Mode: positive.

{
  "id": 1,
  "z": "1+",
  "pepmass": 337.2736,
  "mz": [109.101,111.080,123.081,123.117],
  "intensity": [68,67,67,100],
  "assignment": ["C8H13+","C7H11O+","C8H11O+","C9H15+"]
}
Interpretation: Ion formula C21H37O3+; adduct and structure open. Confidence 1.00. tR 1.8 min. Collision energy 30.
Chance of each structure for C21H38O4 [M+H-H2O]+: Rioprostil, CCCCC(C)(O)CC=CC1C(O)CC(=O)C1CCCCCCCO, p=0.25; not listed, p=0.75

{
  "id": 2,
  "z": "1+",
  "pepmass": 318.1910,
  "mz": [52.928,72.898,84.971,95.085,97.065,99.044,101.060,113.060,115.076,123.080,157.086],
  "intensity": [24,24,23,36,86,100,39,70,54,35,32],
  "assignment": ["","","","C7H11+","C6H9O+","C5H7O2+","C5H9O2+","C6H9O2+","C6H11O2+","C8H11O+","C8H13O3+"]
}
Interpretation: Best ion formula, uncertain: C15H28NO6+. Confidence 0.87. tR 1.8 min. Collision energy 30.

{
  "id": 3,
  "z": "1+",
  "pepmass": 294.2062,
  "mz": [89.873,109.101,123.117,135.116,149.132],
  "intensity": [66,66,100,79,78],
  "assignment": ["","C8H13+","C9H15+","C10H15+","C11H17+"]
}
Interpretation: Ion formula C17H28NO3+; adduct and structure open. Confidence 0.97. tR 1.8 min. Collision energy 30.

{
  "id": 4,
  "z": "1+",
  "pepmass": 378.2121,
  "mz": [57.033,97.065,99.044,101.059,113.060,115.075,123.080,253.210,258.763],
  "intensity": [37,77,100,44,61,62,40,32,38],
  "assignment": ["C3H5O+","C6H9O+","C5H7O2+","C5H9O2+","C6H9O2+","C6H11O2+","C8H11O+","",""]
}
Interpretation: Likely formula C17H28O8 ([M+NH4]+, ion C17H32NO8+). Confidence 0.91. tR 1.8 min. Collision energy 30.
Chance of each structure for C17H28O8 [M+NH4]+: C(OCC(COCC1CO1)(COCC1CO1)COCC1CO1)C1CO1, p=0.29; CCC(=O)OCC(COC(=O)CC)(COC(=O)CC)COC(=O)CC, p=0.05; not listed, p=0.66

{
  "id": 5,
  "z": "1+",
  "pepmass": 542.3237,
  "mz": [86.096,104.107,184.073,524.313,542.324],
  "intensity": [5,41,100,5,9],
  "assignment": ["C5H12N+","C5H14NO+","C5H15NO4P+","C28H47NO6P+ loss of H2O","C28H49NO7P+ precursor"]
}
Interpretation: Lipid: LPC 20:5 (C28H48NO7P, [M+H]+). tR 1.8 min. Collision energy 30.

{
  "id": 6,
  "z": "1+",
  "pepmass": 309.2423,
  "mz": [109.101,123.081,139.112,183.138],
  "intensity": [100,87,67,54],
  "assignment": ["C8H13+","C8H11O+","C9H15O+","C11H19O2+"]
}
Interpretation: Ion formula C19H33O3+; adduct and structure open. Confidence 0.93. tR 1.7 min. Collision energy 30.

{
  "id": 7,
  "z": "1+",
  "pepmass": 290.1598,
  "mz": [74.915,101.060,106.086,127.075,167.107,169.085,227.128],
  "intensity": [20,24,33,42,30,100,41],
  "assignment": ["","C5H9O2+","","C7H11O2+","C10H15O2+","C9H13O3+","C12H19O4+ loss of CH5NO2"]
}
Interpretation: Ion formula C13H24NO6+; adduct and structure open. Confidence 0.97. tR 1.7 min. Collision energy 30.

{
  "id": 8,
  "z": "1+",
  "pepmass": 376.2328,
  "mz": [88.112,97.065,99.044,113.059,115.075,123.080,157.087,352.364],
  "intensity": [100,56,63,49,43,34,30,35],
  "assignment": ["C5H14N+","C6H9O+","C5H7O2+","C6H9O2+","C6H11O2+","C8H11O+","",""]
}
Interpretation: Best ion formula, uncertain: C18H34NO7+. Confidence 0.67. tR 1.8 min. Collision energy 30.

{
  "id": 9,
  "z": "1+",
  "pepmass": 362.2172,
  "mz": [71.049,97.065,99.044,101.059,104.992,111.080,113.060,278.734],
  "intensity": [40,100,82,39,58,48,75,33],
  "assignment": ["C4H7O+","C6H9O+","C5H7O2+","C5H9O2+","","C7H11O+","C6H9O2+",""]
}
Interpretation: Ion formula C17H32NO7+; adduct and structure open. Confidence 0.97. tR 1.8 min. Collision energy 30.
Chance of each structure for C17H28O7 [M+NH4]+: [6-oxo-6-(2-prop-2-enoyloxyethoxy)hexyl] 6-hydroxyhexanoate, C=CC(=O)OCCOC(=O)CCCCCOC(=O)CCCCCO, p=0.11; C=CC(=O)OCCCOC(C1COC(C)(C)O1)C1COC(C)(C)O1, p=0.04; not listed, p=0.85

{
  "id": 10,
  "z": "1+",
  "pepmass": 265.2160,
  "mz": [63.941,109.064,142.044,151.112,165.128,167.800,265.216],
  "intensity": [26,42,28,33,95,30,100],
  "assignment": ["","C7H9O+","","C10H15O+","C11H17O+","","C17H29O2+ precursor"]
}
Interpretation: Ion formula C17H29O2+; adduct and structure open. Confidence 0.99. tR 1.8 min. Collision energy 30.

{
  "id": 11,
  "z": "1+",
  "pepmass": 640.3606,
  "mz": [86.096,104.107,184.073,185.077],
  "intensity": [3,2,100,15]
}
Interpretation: No annotation. tR 1.8 min. Collision energy 30.

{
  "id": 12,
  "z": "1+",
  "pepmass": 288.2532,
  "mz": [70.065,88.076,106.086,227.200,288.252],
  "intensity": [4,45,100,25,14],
  "assignment": ["","C4H10NO+","C4H12NO2+","C14H27O2+ loss of C2H7NO","C16H34NO3+ precursor"]
}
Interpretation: Lauryl diethanolamide, CCCCCCCCCCCC(=O)N(CCO)CCO or a close isomer (C16H33NO3, [M+H]+). Likely class: Fatty Acyls. Confidence 0.99. tR 1.8 min. Collision energy 30.
Chance of each structure for C16H33NO3 [M+H]+: Lauryl diethanolamide, CCCCCCCCCCCC(=O)N(CCO)CCO, p=0.16; not listed, p=0.84

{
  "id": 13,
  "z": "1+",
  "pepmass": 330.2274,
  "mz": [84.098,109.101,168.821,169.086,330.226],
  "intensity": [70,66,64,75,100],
  "assignment": ["","C8H13+","","C9H13O3+","C17H32NO5+ precursor"]
}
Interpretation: Ion formula C17H32NO5+; adduct and structure open. Confidence 0.90. tR 1.7 min. Collision energy 30.

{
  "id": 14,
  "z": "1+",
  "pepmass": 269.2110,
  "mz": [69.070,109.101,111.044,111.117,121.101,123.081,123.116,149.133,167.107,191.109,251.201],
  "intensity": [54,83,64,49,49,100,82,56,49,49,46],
  "assignment": ["C5H9+","C8H13+","C6H7O2+","C8H15+","C9H13+","C8H11O+","C9H15+","C11H17+","C10H15O2+","","C16H27O2+ loss of H2O"]
}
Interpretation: Ion formula C16H29O3+; adduct and structure open. Confidence 0.95. tR 1.8 min. Collision energy 30.
Chance of each structure for C16H28O3 [M+H]+: COC(C)(C)CCCC(C)CC=CC(C)=CC(=O)O, p=0.45; CCC(C)C1OC(C(C)C(O)CC)=C(C)C(=O)C1C, p=0.04; not listed, p=0.51

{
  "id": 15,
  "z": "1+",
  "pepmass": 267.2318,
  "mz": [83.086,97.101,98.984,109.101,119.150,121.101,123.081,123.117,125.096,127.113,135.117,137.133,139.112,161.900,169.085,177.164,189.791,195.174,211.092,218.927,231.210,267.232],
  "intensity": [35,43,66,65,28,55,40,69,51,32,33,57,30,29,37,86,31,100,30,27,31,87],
  "assignment": ["C6H11+","C7H13+","","C8H13+","","C9H13+","C8H11O+","C9H15+","C8H13O+","","C10H15+","C10H17+","C9H15O+","","","C13H21+ loss of C4H10O2","","C13H23O+ loss of C4H8O","","","C17H27+ loss of 2 H2O","C17H31O2+ precursor"]
}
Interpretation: Ion formula C17H31O2+; adduct and structure open. Confidence 1.00. tR 1.7 min. Collision energy 30.

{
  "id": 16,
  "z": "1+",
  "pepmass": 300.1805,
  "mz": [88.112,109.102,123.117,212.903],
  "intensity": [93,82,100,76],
  "assignment": ["C5H14N+","C8H13+","C9H15+",""]
}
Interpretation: Ion formula C15H26NO5+; adduct and structure open. Confidence 0.96. tR 1.8 min. Collision energy 30.

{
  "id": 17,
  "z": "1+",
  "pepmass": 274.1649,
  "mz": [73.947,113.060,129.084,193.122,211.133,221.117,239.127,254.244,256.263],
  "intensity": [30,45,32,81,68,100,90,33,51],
  "assignment": ["","C6H9O2+","","C12H17O2+ loss of CH7NO3","C12H19O3+ loss of CH5NO2","C13H17O3+ loss of 2 H2O + NH3","C13H19O4+ loss of H2O + NH3","",""]
}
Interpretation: Likely formula C13H20O5 ([M+NH4]+, ion C13H24NO5+). Confidence 0.95. tR 1.7 min. Collision energy 30.

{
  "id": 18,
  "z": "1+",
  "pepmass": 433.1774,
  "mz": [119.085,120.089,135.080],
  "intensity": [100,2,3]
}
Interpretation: Unassigned. tR 1.8 min. Collision energy 30.

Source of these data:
Organism or sample type: Caenorhabditis elegans
Instrument: Thermo Orbitrap ID-X Tribrid
Method: positive mode lipidomics, C18
Material: whole worms (day 1 adults)
Medium: NGM plates with OP50, 51 mM NaCl
Time: day 1 adult
Genotype: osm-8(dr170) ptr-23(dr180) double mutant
Run details: sample source: C.Elegans tissue
Study: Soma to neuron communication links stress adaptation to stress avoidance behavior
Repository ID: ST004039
